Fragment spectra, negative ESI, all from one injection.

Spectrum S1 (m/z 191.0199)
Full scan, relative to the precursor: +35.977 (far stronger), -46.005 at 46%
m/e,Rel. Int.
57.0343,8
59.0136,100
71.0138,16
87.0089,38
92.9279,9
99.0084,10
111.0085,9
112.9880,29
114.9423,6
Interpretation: Ion formula C6H7O7-; adduct and structure open. (p = 1.00). tR 542 s. Collision energy 40.
Peak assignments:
57.0343 C3H5O-
59.0136 C2H3O2-
71.0138 C3H3O2-
87.0089 C3H3O3-
99.0084 C4H3O3-
111.0085 C5H3O3-
112.9880 C4HO4-

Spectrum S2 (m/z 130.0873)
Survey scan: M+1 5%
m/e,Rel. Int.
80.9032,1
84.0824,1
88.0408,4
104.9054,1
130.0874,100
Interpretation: Ion formula C6H12NO2-; adduct and structure open. (p = 1.00). tR 536 s. Collision energy 40.
Peak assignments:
84.0824 C5H10N-
88.0408 C3H6NO2-
130.0874 C6H12NO2- precursor

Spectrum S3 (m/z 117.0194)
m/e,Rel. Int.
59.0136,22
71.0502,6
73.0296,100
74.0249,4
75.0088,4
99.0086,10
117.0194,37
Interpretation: Ion formula C4H5O4-; adduct and structure open. (p = 1.00). tR 540 s. Collision energy 40.
Peak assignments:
59.0136 C2H3O2-
73.0296 C3H5O2-
75.0088 C2H3O3-
99.0086 C4H3O3-
117.0194 C4H5O4- precursor

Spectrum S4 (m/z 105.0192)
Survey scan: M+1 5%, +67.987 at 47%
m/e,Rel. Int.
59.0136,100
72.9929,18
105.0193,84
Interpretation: Ion formula C3H5O4-; adduct and structure open. (p = 1.00). tR 552 s. Collision energy 40.
Peak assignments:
59.0136 C2H3O2-
72.9929 C2HO3-
105.0193 C3H5O4- precursor

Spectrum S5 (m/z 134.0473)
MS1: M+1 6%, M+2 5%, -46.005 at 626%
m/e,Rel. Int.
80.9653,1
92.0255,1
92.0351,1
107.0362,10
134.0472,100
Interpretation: Ion formula C5H4N5-; adduct and structure open. (p = 1.00). tR 538 s. Collision energy 40.
Peak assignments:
92.0255 C4H2N3-
107.0362 C4H3N4-
134.0472 C5H4N5- precursor

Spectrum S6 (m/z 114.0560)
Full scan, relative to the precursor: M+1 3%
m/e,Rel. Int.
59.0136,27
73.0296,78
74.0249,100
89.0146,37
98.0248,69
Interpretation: Ion C5H8NO2-, likely [M-H]- of C5H9NO2; structure open. (p = 0.90). tR 550 s. Collision energy 40.
Chance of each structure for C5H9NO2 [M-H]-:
N-Methyldiacetamide, CC(=O)N(C)C(C)=O 0.07
2-(prop-1-en-2-ylamino)acetic acid, C=C(C)NCC(=O)O 0.07
N-hydroxy-N-prop-1-en-2-ylacetamide, C=C(C)N(O)C(C)=O 0.03
N-(2-oxopropyl)acetamide, CC(=O)CNC(C)=O 0.03
none of these 0.80
Peak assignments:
59.0136 C2H3O2-
73.0296 C3H5O2-
74.0249 C2H4NO2-
98.0248 C4H4NO2-

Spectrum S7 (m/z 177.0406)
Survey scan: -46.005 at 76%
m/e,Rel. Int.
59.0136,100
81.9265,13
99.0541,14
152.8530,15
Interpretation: Ion formula C6H9O6-; adduct and structure open. (p = 0.96). tR 546 s. Collision energy 40.
Peak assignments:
59.0136 C2H3O2-

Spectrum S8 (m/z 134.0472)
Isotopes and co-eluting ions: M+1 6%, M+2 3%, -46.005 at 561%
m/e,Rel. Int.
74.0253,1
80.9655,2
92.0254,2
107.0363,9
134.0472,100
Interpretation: Ion formula C5H4N5-; adduct and structure open. (p = 1.00). tR 550 s. Collision energy 40.
Peak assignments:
92.0254 C4H2N3-
107.0363 C4H3N4-
134.0472 C5H4N5- precursor

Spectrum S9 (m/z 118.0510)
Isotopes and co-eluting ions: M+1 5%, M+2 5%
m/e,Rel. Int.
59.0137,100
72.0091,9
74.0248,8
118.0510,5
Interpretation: Ion C4H8NO3-, likely [M-H]- of C4H9NO3; structure open. Likely class: Carboxylic acids and derivatives. (p = 0.95). tR 542 s. Collision energy 40.
Chance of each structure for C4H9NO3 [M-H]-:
threonine, CC(O)C(N)C(=O)O 0.44
N-hydroxy-N-(2-hydroxyethyl)acetamide, CC(=O)N(O)CCO 0.09
.gamma.-Amino-.beta.-hydroxybutyric acid, NCC(O)CC(=O)O 0.08
N-ethoxy-N-hydroxyacetamide, CCON(O)C(C)=O 0.08
N-hydroxy-N-(1-hydroxyethyl)acetamide, CC(=O)N(O)C(C)O 0.05
none of these 0.26
Peak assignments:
59.0137 C2H3O2-
72.0091 C2H2NO2-
74.0248 C2H4NO2-
118.0510 C4H8NO3- precursor

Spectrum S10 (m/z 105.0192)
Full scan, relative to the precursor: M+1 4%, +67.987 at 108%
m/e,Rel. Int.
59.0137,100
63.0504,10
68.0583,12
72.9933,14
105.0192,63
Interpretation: Ion formula C3H5O4-; adduct and structure open. Likely class: Organooxygen compounds. (p = 1.00). tR 540 s. Collision energy 40.
Peak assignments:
59.0137 C2H3O2-
72.9933 C2HO3-
105.0192 C3H5O4- precursor

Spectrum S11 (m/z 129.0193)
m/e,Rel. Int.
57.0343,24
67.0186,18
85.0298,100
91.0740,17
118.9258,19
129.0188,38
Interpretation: Ion C5H5O4-, likely [M-H]- of C5H6O4; structure open. (p = 0.92). tR 544 s. Collision energy 40.
Chance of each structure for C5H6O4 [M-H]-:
4,5-Dioxopentanoic acid, O=CC(=O)CCC(=O)O 0.12
2-ethyl-3-oxooxirane-2-carboxylic acid, CCC1(C(=O)O)OC1=O 0.07
none of these 0.81
Peak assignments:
57.0343 C3H5O-
67.0186 C4H3O-
85.0298 C4H5O2-
129.0188 C5H5O4- precursor

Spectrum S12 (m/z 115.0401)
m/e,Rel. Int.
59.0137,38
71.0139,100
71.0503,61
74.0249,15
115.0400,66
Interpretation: Ion C5H7O3-, likely [M-H]- of C5H8O3; structure open. (p = 0.97). tR 542 s. Collision energy 40.
Chance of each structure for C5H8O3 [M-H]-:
5-oxopentanoate, O=CCCCC(=O)O 0.18
none of these 0.82
Peak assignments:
59.0137 C2H3O2-
71.0139 C3H3O2-
71.0503 C4H7O-
115.0400 C5H7O3- precursor

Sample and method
Species: Homo sapiens
Acquired on: Thermo Q Exactive Plus Orbitrap
Study design: Metabolomics of myeloid cells isolated from glioblastoma patients, comparing tumor-infiltrating cells with peripheral blood cells. The study examines the creatine pathway in tumor-associated myeloid cells.
This injection: material: tumor-infiltrating myeloid cells; clinical group: glioblastoma; treatment: Tumor; chromatography: HILIC; Water''s Xbridge amide (100 x 3mm, 3.5 um)
Dataset: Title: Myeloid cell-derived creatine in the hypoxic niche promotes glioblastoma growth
